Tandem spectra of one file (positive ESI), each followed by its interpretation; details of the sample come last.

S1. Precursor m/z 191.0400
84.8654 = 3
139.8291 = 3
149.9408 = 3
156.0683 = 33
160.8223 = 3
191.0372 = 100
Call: Unassigned. RT = 4.6 min

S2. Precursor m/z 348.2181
102.0552 = 46 = C4H8NO2+
120.0657 = 100 = C4H10NO3+
141.0701 = 10 = C11H9+
143.0858 = 12 = C11H11+
145.1015 = 5 = C11H13+
169.1013 = 11 = C13H13+
183.1171 = 10 = C14H15+
211.1487 = 6 = C16H19+
Call: Ion C20H30NO4+, likely [M+H]+ of C20H29NO4; structure open. Class: Carboxylic acids and derivatives. RT = 4.7 min

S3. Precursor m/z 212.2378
83.0858 = 31 = C6H11+
85.1013 = 2 = C6H13+
88.9526 = 1
97.1013 = 25 = C7H13+
111.1170 = 5 = C8H15+
147.9693 = 1
212.2375 = 100 = precursor
Call: The ion is C14H30N+. RT = 4.7 min

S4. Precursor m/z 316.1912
90.0550 = 94 = C3H8NO2+
143.0857 = 100 = C11H11+
171.0807 = 5 = C12H11O+
199.1485 = 5 = C15H19+
209.1326 = 21 = C16H17+
227.1435 = 33 = C16H19O+
Call: The ion is C19H26NO3+. Class: Carboxylic acids and derivatives. RT = 4.7 min

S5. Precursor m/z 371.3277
84.0809 = 100 = C5H10N+
129.1022 = 75 = C6H13N2O+
130.0863 = 46 = C6H12NO2+
147.1129 = 28 = C6H15N2O2+
353.3166 = 5 = C21H41N2O2+
371.3270 = 64 = precursor
Call: [M+H]+ of C21H42N2O3; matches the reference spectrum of CCCCCCCCCCCCCCC(=O)NC(CCCCN)C(=O)O. Chain isomers are possible. RT = 4.9 min

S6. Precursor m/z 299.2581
81.0701 = 22 = C6H9+
83.0858 = 11 = C6H11+
85.1014 = 19 = C6H13+
95.0856 = 23 = C7H11+
97.1015 = 8 = C7H13+
109.1013 = 15 = C8H13+
111.1166 = 6 = C8H15+
123.1170 = 9 = C9H15+
125.1324 = 1 = C9H17+
137.1331 = 4 = C10H17+
207.2110 = 2 = C15H27+
241.8325 = 1
243.2314 = 6 = C15H31O2+
299.2580 = 100 = precursor
Call: The ion is C18H35O3+. RT = 4.9 min

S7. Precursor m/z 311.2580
81.0701 = 18 = C6H9+
83.0857 = 24 = C6H11+
93.0697 = 5 = C7H9+
95.0857 = 28 = C7H11+
97.1012 = 8 = C7H13+
107.0854 = 6 = C8H11+
109.1012 = 6 = C8H13+
111.1168 = 6 = C8H15+
121.1014 = 16 = C9H13+
121.8890 = 4
135.1171 = 18 = C10H15+
139.9654 = 5
149.1324 = 8 = C11H17+
152.0444 = 4
311.2585 = 100 = precursor
Call: The ion is C19H35O3+. Class: Glycerolipids. RT = 4.9 min

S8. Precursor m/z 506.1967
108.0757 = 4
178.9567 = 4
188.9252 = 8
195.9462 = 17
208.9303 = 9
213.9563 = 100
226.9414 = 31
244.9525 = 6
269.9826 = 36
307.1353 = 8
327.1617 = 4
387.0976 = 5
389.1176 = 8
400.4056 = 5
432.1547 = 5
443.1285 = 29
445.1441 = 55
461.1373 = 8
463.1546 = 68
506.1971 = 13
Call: Not annotated. RT = 4.9 min

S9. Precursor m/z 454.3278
86.0966 = 100 = C5H12N+
98.0965 = 4
112.1123 = 16 = C7H14N+
135.1169 = 6 = C10H15+
140.1434 = 56 = C9H18N+
144.1020 = 16 = C7H14NO2+
153.1278 = 39 = C10H17O+
158.1175 = 36 = C8H16NO2+
170.1545 = 8 = C10H20NO+
189.1228 = 36 = C8H17N2O3+
211.1809 = 27 = C12H23N2O+
238.2166 = 83 = C15H28NO+
239.1756 = 27 = C13H23N2O2+
256.2275 = 22 = C15H30NO2+
257.1865 = 39 = C13H25N2O3+
266.2110 = 41 = C16H28NO2+
282.2781 = 5 = C18H36NO+
284.2217 = 50 = C16H30NO3+
327.2643 = 41 = C18H35N2O3+
355.2600 = 4 = C19H35N2O4+
383.2894 = 6 = C21H39N2O4+
426.3324 = 79 = C23H44N3O4+
Call: Ion C24H44N3O5+, likely [M+H]+ of C24H43N3O5; structure open. Class: Peptidomimetics. RT = 5.0 min

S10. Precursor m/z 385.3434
84.0810 = 100 = C5H10N+
129.1023 = 65 = C6H13N2O+
130.0863 = 35 = C6H12NO2+
147.1131 = 19 = C6H15N2O2+
367.3306 = 3 = C22H43N2O2+
385.3429 = 66 = precursor
Call: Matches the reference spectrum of Lys-C16:0. Formula C22H44N2O3, ion [M+H]+, structure CCCCCCCCCCCCCCCC(=O)NC(CCCCN)C(=O)O. The spectrum does not separate it from CCCCCCCCCCCCCCCC(=O)NCCCCC(N)C(=O)O. Class: Carboxylic acids and derivatives. RT = 5.1 min

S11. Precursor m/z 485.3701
86.0966 = 100 = C5H12N+
112.1123 = 12 = C7H14N+
153.1275 = 23 = C10H17O+
154.1589 = 20 = C10H20N+
158.1175 = 26 = C8H16NO2+
170.1534 = 4
203.1393 = 55 = C9H19N2O3+
225.1972 = 17 = C13H25N2O+
238.2166 = 54 = C15H28NO+
253.1906 = 12 = C14H25N2O2+
256.2273 = 17 = C15H30NO2+
266.2110 = 35 = C16H28NO2+
271.2018 = 20 = C14H27N2O3+
284.2222 = 33 = C16H30NO3+
313.2736 = 16 = C19H37O3+
327.2638 = 30 = C18H35N2O3+
355.2594 = 11 = C19H35N2O4+
397.3060 = 14 = C22H41N2O4+
440.2881 = 3
440.3486 = 94 = C24H46N3O4+
468.3441 = 19 = C25H46N3O5+
Call: Ion C25H49N4O5+, likely [M+NH4]+ of C25H45N3O5; structure open. RT = 5.1 min.
Possible structures for C25H45N3O5 [M+NH4]+ (probability): CCCCCCCC1CC(=O)NC(CC(C)C)C(=O)NC(CC(C)C)C(=O)NC(C)C(=O)O1 (in silico) 13%; CCCCCCCC1CC(=O)NC(CC(C)C)C(=O)NC(C)C(=O)NC(CC(C)C)C(=O)O1 (in silico) 6%; other 81%

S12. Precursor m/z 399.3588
84.0810 = 100 = C5H10N+
129.1023 = 65 = C6H13N2O+
130.0863 = 43 = C6H12NO2+
147.1129 = 23 = C6H15N2O2+
296.2942 = 6 = C19H38NO+
399.3586 = 66 = precursor
Call: Neutral formula C23H46N2O3 ([M+H]+); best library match Lys-C17:0, SMILES CCCCCCCCCCCCCCCCC(=O)NC(CCCCN)C(=O)O. Branching and double-bond position are not determined by this spectrum. RT = 5.1 min

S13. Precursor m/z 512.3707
84.0445 = 17 = C4H6NO+
102.0551 = 28 = C4H8NO2+
115.0867 = 100 = C5H11N2O+
268.2637 = 11 = C17H34NO+
370.2956 = 6 = C21H40NO4+
398.2891 = 7 = C22H40NO5+
Call: Ion C27H50N3O6+, likely [M+H]+ of C27H49N3O6; structure open. Class: Carboxylic acids and derivatives. RT = 5.2 min.
Possible structures for C27H49N3O6 [M+H]+ (probability): CCCCCCCCCCCCCCC(O)CC(=O)NC(CCC(=O)O)C(=O)N1CCCC1C(N)=O (in silico) 6%; CCCCCCCCCCCCCCC(O)CC(=O)NC(CCC(=O)O)C(=O)NC1CCCNC1=O (in silico) 4%; other 90%

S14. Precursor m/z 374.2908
88.0395 = 24 = C3H6NO2+
106.0500 = 100 = C3H8NO3+
344.2162 = 12
356.2806 = 13 = C20H38NO4+
374.2893 = 4 = precursor
Call: Ion C20H40NO5+, likely [M+H]+ of C20H39NO5; structure open. Class: Carboxylic acids and derivatives. RT = 5.2 min.
Possible structures for C20H39NO5 [M+H]+ (probability): CCCCCCCCCCCCCCC(O)CC(=O)NC(CO)C(=O)O (in silico) 16%; other 84%

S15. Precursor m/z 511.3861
86.0966 = 100 = C5H12N+
95.0856 = 6 = C7H11+
112.1122 = 8 = C7H14N+
154.1593 = 17 = C10H20N+
158.1178 = 14 = C8H16NO2+
161.1327 = 7 = C12H17+
179.1431 = 8 = C12H19O+
196.1699 = 7 = C12H22NO+
203.1394 = 39 = C9H19N2O3+
208.1696 = 4 = C13H22NO+
225.1964 = 13 = C13H25N2O+
253.1912 = 8 = C14H25N2O2+
264.2323 = 50 = C17H30NO+
271.2018 = 13 = C14H27N2O3+
282.2430 = 16 = C17H32NO2+
292.2270 = 27 = C18H30NO2+
310.2376 = 25 = C18H32NO3+
353.2802 = 17 = C20H37N2O3+
381.2748 = 7 = C21H37N2O4+
423.3223 = 12 = C24H43N2O4+
466.3644 = 54 = C26H48N3O4+
494.3593 = 18 = C27H48N3O5+
Call: Ion C27H51N4O5+, likely [M+NH4]+ of C27H47N3O5; structure open. RT = 5.2 min

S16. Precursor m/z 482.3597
86.0965 = 100 = C5H12N+
98.0966 = 7 = C6H12N+
102.0548 = 8 = C4H8NO2+
115.0868 = 87 = C5H11N2O+
129.0194 = 6
140.1436 = 41 = C9H18N+
144.1020 = 7 = C7H14NO2+
158.1176 = 12 = C8H16NO2+
163.1477 = 7 = C12H19+
181.1587 = 33 = C12H21O+
189.1236 = 29 = C8H17N2O3+
204.9115 = 7
211.1805 = 25 = C12H23N2O+
239.1749 = 22 = C13H23N2O2+
257.1855 = 26 = C13H25N2O3+
266.2474 = 65 = C17H32NO+
284.2587 = 27 = C17H34NO2+
294.2427 = 39 = C18H32NO2+
312.2532 = 40 = C18H34NO3+
355.2970 = 32 = C20H39N2O3+
383.2909 = 7 = C21H39N2O4+
454.3645 = 80 = C25H48N3O4+
Call: Ion C26H48N3O5+, likely [M+H]+ of C26H47N3O5; structure open. RT = 5.3 min

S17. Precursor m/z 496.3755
83.0858 = 5 = C6H11+
86.0966 = 100 = C5H12N+
97.1012 = 5 = C7H13+
112.1122 = 16 = C7H14N+
154.1591 = 28 = C10H20N+
158.1177 = 28 = C8H16NO2+
163.1484 = 3
181.1589 = 25 = C12H21O+
198.1854 = 3
203.1393 = 21 = C9H19N2O3+
225.1964 = 15 = C13H25N2O+
253.1916 = 11 = C14H25N2O2+
266.2479 = 38 = C17H32NO+
271.2020 = 14 = C14H27N2O3+
284.2584 = 15 = C17H34NO2+
294.2428 = 21 = C18H32NO2+
312.2537 = 17 = C18H34NO3+
355.2958 = 22 = C20H39N2O3+
383.2929 = 5
425.3355 = 4 = C24H45N2O4+
468.3800 = 39 = C26H50N3O4+
Call: Ion C27H50N3O5+, likely [M+H]+ of C27H49N3O5; structure open. Class: Peptidomimetics. RT = 5.3 min.
Possible structures for C27H49N3O5 [M+H]+ (probability): CCCCCCCCCC1CC(=O)NC(CC(C)C)C(=O)NC(CC(C)C)C(=O)NC(C)C(=O)O1 (in silico) 14%; CCCCCCCCCC1CC(=O)NC(CC(C)C)C(=O)NC(C)C(=O)NC(CC(C)C)C(=O)O1 (in silico) 3%; other 83%

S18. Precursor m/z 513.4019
86.0966 = 100 = C5H12N+
112.1122 = 12 = C7H14N+
154.1593 = 24 = C10H20N+
158.1178 = 30 = C8H16NO2+
181.1590 = 26 = C12H21O+
203.1394 = 41 = C9H19N2O3+
225.1969 = 17 = C13H25N2O+
253.1917 = 17 = C14H25N2O2+
266.2480 = 49 = C17H32NO+
271.2015 = 20 = C14H27N2O3+
284.2584 = 16 = C17H34NO2+
294.2429 = 27 = C18H32NO2+
312.2533 = 23 = C18H34NO3+
312.2895 = 6 = C19H38NO2+
313.2919 = 9
355.2961 = 32 = C20H39N2O3+
383.2910 = 9 = C21H39N2O4+
425.3372 = 16 = C24H45N2O4+
468.3803 = 80 = C26H50N3O4+
496.3731 = 13 = C27H50N3O5+
513.3998 = 8 = precursor
Call: Ion C27H53N4O5+, likely [M+NH4]+ of C27H49N3O5; structure open. Class: Peptidomimetics. RT = 5.3 min

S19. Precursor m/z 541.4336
86.0966 = 100 = C5H12N+
112.1116 = 14 = C7H14N+
154.1591 = 26 = C10H20N+
158.1178 = 23 = C8H16NO2+
163.1488 = 3
181.1589 = 23 = C12H21O+
198.1850 = 4
203.1393 = 50 = C9H19N2O3+
225.1967 = 17 = C13H25N2O+
253.1909 = 9 = C14H25N2O2+
266.2480 = 43 = C17H32NO+
271.2021 = 18 = C14H27N2O3+
284.2580 = 19 = C17H34NO2+
294.2433 = 26 = C18H32NO2+
312.2543 = 17 = C18H34NO3+
355.2952 = 32 = C20H39N2O3+
383.2884 = 7
425.3383 = 19 = C24H45N2O4+
468.3799 = 96 = C26H50N3O4+
496.3757 = 28 = C27H50N3O5+
Call: Ion C29H57N4O5+, likely [M+NH4]+ of C29H53N3O5; structure open. Class: Peptidomimetics. RT = 5.3 min

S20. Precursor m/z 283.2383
85.1015 = 4 = C6H13+
98.0237 = 46 = C4H4NO2+
186.2218 = 100 = C12H28N+
283.2385 = 15 = precursor
Call: Best ion formula, uncertain: C16H31N2O2+. RT = 5.3 min

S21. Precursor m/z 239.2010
81.0701 = 4 = C6H9+
83.0494 = 4 = C5H7O+
83.0857 = 11 = C6H11+
85.0286 = 18 = C4H5O2+
89.0597 = 4
93.0700 = 4 = C7H9+
95.0856 = 12 = C7H11+
97.0650 = 23 = C6H9O+
97.1009 = 2
99.0442 = 73 = C5H7O2+
101.0964 = 30 = C6H13O+
107.0856 = 3
109.1012 = 4 = C8H13+
127.0755 = 22 = C7H11O2+
137.0962 = 4 = C9H13O+
139.1118 = 40 = C9H15O+
155.1073 = 4 = C9H15O2+
167.1432 = 23 = C11H19O+
180.0381 = 2
193.1952 = 3
221.1896 = 15 = C15H25O+
239.2007 = 100 = precursor
Call: The ion is C15H27O2+. RT = 5.3 min

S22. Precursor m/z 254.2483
83.0857 = 20 = C6H11+
97.1012 = 18 = C7H13+
111.1173 = 4
195.1131 = 3
212.2375 = 100 = C14H30N+
254.2479 = 78 = precursor
Call: The ion is C16H32NO+. RT = 5.4 min

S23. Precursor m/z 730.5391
81.0703 = 18 = C6H9+
83.0859 = 10 = C6H11+
93.0700 = 6 = C7H9+
95.0856 = 20 = C7H11+
97.1012 = 9 = C7H13+
107.0853 = 4
109.1009 = 9 = C8H13+
121.1013 = 10 = C9H13+
135.1168 = 7 = C10H15+
184.0735 = 5
294.2791 = 6 = C19H36NO+
589.5193 = 100 = C38H69O4+
Call: phosphatidylethanolamine; PE 35:2; C40H76NO8P; [M+H]+. RT = 5.5 min

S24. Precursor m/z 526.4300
89.0598 = 100
133.0861 = 85
177.1127 = 18
221.1380 = 3
327.2009 = 42 = C14H31O8+
Call: Ion C27H60NO8+, likely [M+NH4]+ of C27H56O8; structure open. Class: Organooxygen compounds. RT = 5.5 min.
Possible structures for C27H56O8 [M+NH4]+ (probability): CCCCCCCCCCCCCOCCOCCOCCOCCOCCOCCOCCO 19%; CCCCCCCCCCCC(C)OCCOCCOCCOCCOCCOCCOCCO (in silico) 10%; other 71%

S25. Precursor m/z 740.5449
81.0702 = 13 = C6H9+
83.0858 = 7 = C6H11+
85.1014 = 5 = C6H13+
95.0857 = 16 = C7H11+
97.1013 = 8 = C7H13+
109.1014 = 11 = C8H13+
111.1173 = 5 = C8H15+
123.1172 = 8 = C9H15+
299.2572 = 4 = C18H35O3+
551.5037 = 100 = C35H67O4+
Call: PG 32:0, C38H75O10P, [M+NH4]+; phosphatidylglycerol (or its isomer BMP) by its class-specific fragments. RT = 5.5 min

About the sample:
The study covers: Pseudomonas, Bacillus
Acquired on: Q Exactive
Sample: time: 72 hours
Study: Pseud Bac timecourse
